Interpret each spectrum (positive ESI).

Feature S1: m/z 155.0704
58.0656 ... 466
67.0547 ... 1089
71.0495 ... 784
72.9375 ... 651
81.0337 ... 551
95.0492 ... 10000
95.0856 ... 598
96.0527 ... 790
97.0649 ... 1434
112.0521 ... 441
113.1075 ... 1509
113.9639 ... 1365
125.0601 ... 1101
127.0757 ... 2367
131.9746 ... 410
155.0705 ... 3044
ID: Ion formula C8H11O3+; adduct and structure open. RT = 5.2 min.
Peak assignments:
  67.0547: C5H7+ loss of C3H4O3
  71.0495: C4H7O+ loss of C4H4O2
  81.0337: C5H5O+ loss of C3H6O2
  95.0492: C6H7O+ loss of C2H4O2
  97.0649: C6H9O+ loss of C2H2O2
  125.0601: C7H9O2+ loss of CH2O
  127.0757: C7H11O2+ loss of CO
  155.0705: precursor

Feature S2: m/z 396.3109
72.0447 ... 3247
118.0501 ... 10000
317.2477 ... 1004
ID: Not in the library, but it fragments like FA 19:1 amide of aspartic acid offset by -15.9949 = -O. Formula C23H41NO4, [M+H]+. The link is tentative. RT = 5.2 min.
Peak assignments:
  72.0447: C3H6NO+
  118.0501: C4H8NO3+

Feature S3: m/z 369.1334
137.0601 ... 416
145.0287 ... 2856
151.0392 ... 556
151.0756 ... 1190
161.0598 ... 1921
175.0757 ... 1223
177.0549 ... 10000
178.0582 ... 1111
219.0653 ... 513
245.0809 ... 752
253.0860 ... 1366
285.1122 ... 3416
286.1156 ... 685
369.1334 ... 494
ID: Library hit: curcumin; C21H20O6; [M+H]+; COc1cc(C=CC(=O)CC(=O)C=Cc2ccc(O)c(OC)c2)ccc1O. The isomer COc1cc(C=CC(=O)C=C(O)C=Cc2ccc(O)c(OC)c2)ccc1O fits about as well. Belongs to Diarylheptanoids. RT = 5.1 min.
Peak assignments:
  137.0601: C8H9O2+
  145.0287: C9H5O2+
  151.0392: C8H7O3+
  151.0756: C9H11O2+
  161.0598: C10H9O2+
  175.0757: C11H11O2+ loss of C10H10O4
  177.0549: C10H9O3+ loss of C11H12O3
  219.0653: C12H11O4+ loss of C9H10O2
  245.0809: C14H13O4+ loss of C7H8O2
  253.0860: C16H13O3+ loss of C5H8O3
  285.1122: C17H17O4+ loss of C4H4O2
  369.1334: precursor

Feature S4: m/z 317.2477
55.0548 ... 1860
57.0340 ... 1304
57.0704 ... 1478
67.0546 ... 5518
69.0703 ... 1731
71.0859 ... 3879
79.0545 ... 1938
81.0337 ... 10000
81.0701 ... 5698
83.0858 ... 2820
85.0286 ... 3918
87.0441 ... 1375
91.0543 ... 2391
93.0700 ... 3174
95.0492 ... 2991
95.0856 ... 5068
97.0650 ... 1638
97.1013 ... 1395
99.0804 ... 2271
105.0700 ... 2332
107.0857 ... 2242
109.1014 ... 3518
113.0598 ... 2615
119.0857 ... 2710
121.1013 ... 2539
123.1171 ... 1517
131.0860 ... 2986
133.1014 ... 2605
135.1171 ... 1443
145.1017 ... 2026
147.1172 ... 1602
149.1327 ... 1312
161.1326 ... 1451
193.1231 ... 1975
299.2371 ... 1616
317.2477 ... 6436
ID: Ion formula C21H33O2+; adduct and structure open. RT = 5.3 min.
Peak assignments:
  55.0548: C4H7+
  57.0340: C3H5O+
  57.0704: C4H9+
  67.0546: C5H7+
  69.0703: C5H9+
  71.0859: C5H11+
  79.0545: C6H7+
  81.0337: C5H5O+
  81.0701: C6H9+
  83.0858: C6H11+
  85.0286: C4H5O2+
  87.0441: C4H7O2+
  91.0543: C7H7+
  93.0700: C7H9+
  95.0492: C6H7O+
  95.0856: C7H11+
  97.0650: C6H9O+
  97.1013: C7H13+
  99.0804: C6H11O+
  105.0700: C8H9+
  107.0857: C8H11+
  109.1014: C8H13+
  113.0598: C6H9O2+
  119.0857: C9H11+ loss of C12H22O2
  121.1013: C9H13+ loss of C12H20O2
  123.1171: C9H15+ loss of C12H18O2
  131.0860: C10H11+ loss of C11H22O2
  133.1014: C10H13+ loss of C11H20O2
  135.1171: C10H15+ loss of C11H18O2
  145.1017: C11H13+ loss of C10H20O2
  147.1172: C11H15+ loss of C10H18O2
  149.1327: C11H17+ loss of C10H16O2
  161.1326: C12H17+ loss of C9H16O2
  193.1231: C12H17O2+ loss of C9H16
  299.2371: C21H31O+ loss of H2O
  317.2477: precursor

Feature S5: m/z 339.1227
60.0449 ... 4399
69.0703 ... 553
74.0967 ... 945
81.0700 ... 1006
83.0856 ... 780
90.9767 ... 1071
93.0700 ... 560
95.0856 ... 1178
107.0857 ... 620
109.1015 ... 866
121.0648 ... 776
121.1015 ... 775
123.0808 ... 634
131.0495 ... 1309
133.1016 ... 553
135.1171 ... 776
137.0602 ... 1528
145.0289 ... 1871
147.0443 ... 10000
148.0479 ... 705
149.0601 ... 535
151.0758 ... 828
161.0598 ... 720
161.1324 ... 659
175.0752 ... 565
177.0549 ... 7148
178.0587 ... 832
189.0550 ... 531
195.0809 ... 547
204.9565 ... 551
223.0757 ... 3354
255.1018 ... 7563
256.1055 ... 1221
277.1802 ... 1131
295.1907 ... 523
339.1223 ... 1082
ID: Demethoxycurcumin, COc1cc(C=CC(=O)CC(=O)C=Cc2ccc(O)cc2)ccc1O; C20H18O5, [M+H]+. No standard was run. RT = 5.3 min.
Ranked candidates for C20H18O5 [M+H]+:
  Demethoxycurcumin, COc1cc(C=CC(=O)CC(=O)C=Cc2ccc(O)cc2)ccc1O, p=0.95
  not listed, p=0.05
Peak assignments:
  69.0703: C5H9+
  81.0700: C6H9+
  83.0856: C6H11+
  93.0700: C7H9+
  95.0856: C7H11+
  107.0857: C8H11+
  109.1015: C8H13+
  121.0648: C8H9O+ (*C=Cc1ccc(O)cc1)
  121.1015: C9H13+
  123.0808: C8H11O+
  131.0495: C9H7O+
  133.1016: C10H13+
  137.0602: C8H9O2+
  145.0289: C9H5O2+ loss of C11H14O3
  147.0443: C9H7O2+ coumaroyl acylium
  149.0601: C9H9O2+ loss of C11H10O3
  151.0758: C9H11O2+ loss of C11H8O3
  161.0598: C10H9O2+ (*CC(=O)C=Cc1ccc(O)cc1)
  175.0752: C11H11O2+ loss of C9H8O3
  177.0549: C10H9O3+ feruloyl acylium
  189.0550: C11H9O3+ loss of C9H10O2
  195.0809: C14H11O+ loss of C6H8O4
  223.0757: C15H11O2+ loss of C5H8O3
  255.1018: C16H15O3+ loss of C4H4O2
  339.1223: precursor

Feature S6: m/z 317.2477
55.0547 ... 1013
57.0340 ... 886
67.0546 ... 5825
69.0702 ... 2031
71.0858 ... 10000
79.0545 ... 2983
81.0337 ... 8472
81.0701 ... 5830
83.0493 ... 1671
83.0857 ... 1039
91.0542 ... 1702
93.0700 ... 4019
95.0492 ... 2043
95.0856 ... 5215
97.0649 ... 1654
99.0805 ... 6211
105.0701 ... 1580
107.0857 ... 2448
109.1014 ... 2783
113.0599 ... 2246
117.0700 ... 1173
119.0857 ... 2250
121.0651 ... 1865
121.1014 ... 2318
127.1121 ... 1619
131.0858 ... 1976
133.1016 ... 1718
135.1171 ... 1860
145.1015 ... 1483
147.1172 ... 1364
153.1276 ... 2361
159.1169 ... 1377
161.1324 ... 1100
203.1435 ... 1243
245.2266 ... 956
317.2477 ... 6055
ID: Ion formula C21H33O2+; adduct and structure open. RT = 5.1 min.
Peak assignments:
  55.0547: C4H7+
  57.0340: C3H5O+
  67.0546: C5H7+
  69.0702: C5H9+
  71.0858: C5H11+
  79.0545: C6H7+
  81.0337: C5H5O+
  81.0701: C6H9+
  83.0493: C5H7O+
  83.0857: C6H11+
  91.0542: C7H7+
  93.0700: C7H9+
  95.0492: C6H7O+
  95.0856: C7H11+
  97.0649: C6H9O+
  99.0805: C6H11O+
  105.0701: C8H9+
  107.0857: C8H11+
  109.1014: C8H13+
  113.0599: C6H9O2+
  117.0700: C9H9+
  119.0857: C9H11+ loss of C12H22O2
  121.0651: C8H9O+ loss of C13H24O
  121.1014: C9H13+ loss of C12H20O2
  127.1121: C8H15O+ loss of C13H18O
  131.0858: C10H11+ loss of C11H22O2
  133.1016: C10H13+ loss of C11H20O2
  135.1171: C10H15+ loss of C11H18O2
  145.1015: C11H13+ loss of C10H20O2
  147.1172: C11H15+ loss of C10H18O2
  153.1276: C10H17O+ loss of C11H16O
  159.1169: C12H15+ loss of C9H18O2
  161.1324: C12H17+ loss of C9H16O2
  203.1435: C14H19O+ loss of C7H14O
  245.2266: C18H29+ loss of C3H4O2
  317.2477: precursor

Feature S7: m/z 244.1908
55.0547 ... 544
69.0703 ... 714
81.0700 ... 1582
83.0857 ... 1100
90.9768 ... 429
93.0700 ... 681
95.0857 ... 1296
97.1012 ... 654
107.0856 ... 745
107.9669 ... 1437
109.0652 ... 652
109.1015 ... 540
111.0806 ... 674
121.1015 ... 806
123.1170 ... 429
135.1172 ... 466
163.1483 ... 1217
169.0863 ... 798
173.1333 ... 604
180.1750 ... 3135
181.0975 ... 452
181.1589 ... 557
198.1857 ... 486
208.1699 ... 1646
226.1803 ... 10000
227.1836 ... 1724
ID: C13H26NO3+; most likely C13H25NO3 as [M+H]+. No structure assigned. Likely class: Fatty Acyls. RT = 5.4 min.
Ranked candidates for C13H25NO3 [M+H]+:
  13-amino-13-oxotridecanoic acid, NC(=O)CCCCCCCCCCCC(=O)O (in silico), p=0.21
  not listed, p=0.79
Peak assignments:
  55.0547: C4H7+ loss of C9H19NO3
  69.0703: C5H9+ loss of C8H17NO3
  81.0700: C6H9+ loss of C7H17NO3
  83.0857: C6H11+ loss of C7H15NO3
  93.0700: C7H9+ loss of C6H17NO3
  95.0857: C7H11+ loss of C6H15NO3
  97.1012: C7H13+ loss of C6H13NO3
  107.0856: C8H11+ loss of C5H15NO3
  109.0652: C7H9O+ loss of C6H17NO2
  109.1015: C8H13+ loss of C5H13NO3
  111.0806: C7H11O+ loss of C6H15NO2
  121.1015: C9H13+ loss of C4H13NO3
  123.1170: C9H15+ loss of C4H11NO3
  135.1172: C10H15+ loss of C3H11NO3
  163.1483: C12H19+ loss of CH7NO3
  173.1333: C13H17+ loss of H9NO3
  180.1750: C12H22N+ loss of CH2O2 + H2O
  181.1589: C12H21O+ loss of CH5NO2
  198.1857: C12H24NO+ loss of CH2O2
  208.1699: C13H22NO+ loss of 2 H2O
  226.1803: C13H24NO2+ loss of H2O

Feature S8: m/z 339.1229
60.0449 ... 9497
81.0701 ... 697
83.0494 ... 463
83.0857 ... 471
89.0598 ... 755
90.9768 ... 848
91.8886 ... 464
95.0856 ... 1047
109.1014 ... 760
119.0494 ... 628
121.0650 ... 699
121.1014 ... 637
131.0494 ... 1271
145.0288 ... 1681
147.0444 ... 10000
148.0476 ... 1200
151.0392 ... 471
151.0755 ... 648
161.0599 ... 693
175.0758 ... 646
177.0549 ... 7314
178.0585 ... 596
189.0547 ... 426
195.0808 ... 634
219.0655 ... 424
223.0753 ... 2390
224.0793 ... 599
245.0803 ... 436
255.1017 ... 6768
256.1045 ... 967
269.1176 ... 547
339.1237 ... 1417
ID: Demethoxycurcumin, COc1cc(C=CC(=O)CC(=O)C=Cc2ccc(O)cc2)ccc1O; C20H18O5, [M+H]+. No standard was run. RT = 5.1 min.
Ranked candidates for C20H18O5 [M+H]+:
  Demethoxycurcumin, COc1cc(C=CC(=O)CC(=O)C=Cc2ccc(O)cc2)ccc1O, p=0.95
  not listed, p=0.05
Peak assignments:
  81.0701: C6H9+
  83.0494: C5H7O+
  83.0857: C6H11+
  95.0856: C7H11+
  109.1014: C8H13+
  119.0494: C8H7O+ (*C=Cc1ccc(O)cc1)
  121.0650: C8H9O+ (*C=Cc1ccc(O)cc1)
  121.1014: C9H13+
  131.0494: C9H7O+
  145.0288: C9H5O2+ loss of C11H14O3
  147.0444: C9H7O2+ coumaroyl acylium
  151.0392: C8H7O3+ loss of C12H12O2
  151.0755: C9H11O2+ loss of C11H8O3
  161.0599: C10H9O2+ (*CC(=O)C=Cc1ccc(O)cc1)
  175.0758: C11H11O2+ loss of C9H8O3
  177.0549: C10H9O3+ feruloyl acylium
  189.0547: C11H9O3+ loss of C9H10O2
  195.0808: C14H11O+ loss of C6H8O4
  219.0655: C12H11O4+ (*C(=O)CC(=O)C=Cc1ccc(O)c(OC)c1)
  223.0753: C15H11O2+ loss of C5H8O3
  245.0803: C14H13O4+ (*C=CC(=O)CC(=O)C=Cc1ccc(O)c(OC)c1)
  255.1017: C16H15O3+ loss of C4H4O2
  269.1176: C17H17O3+ loss of C3H2O2
  339.1237: precursor
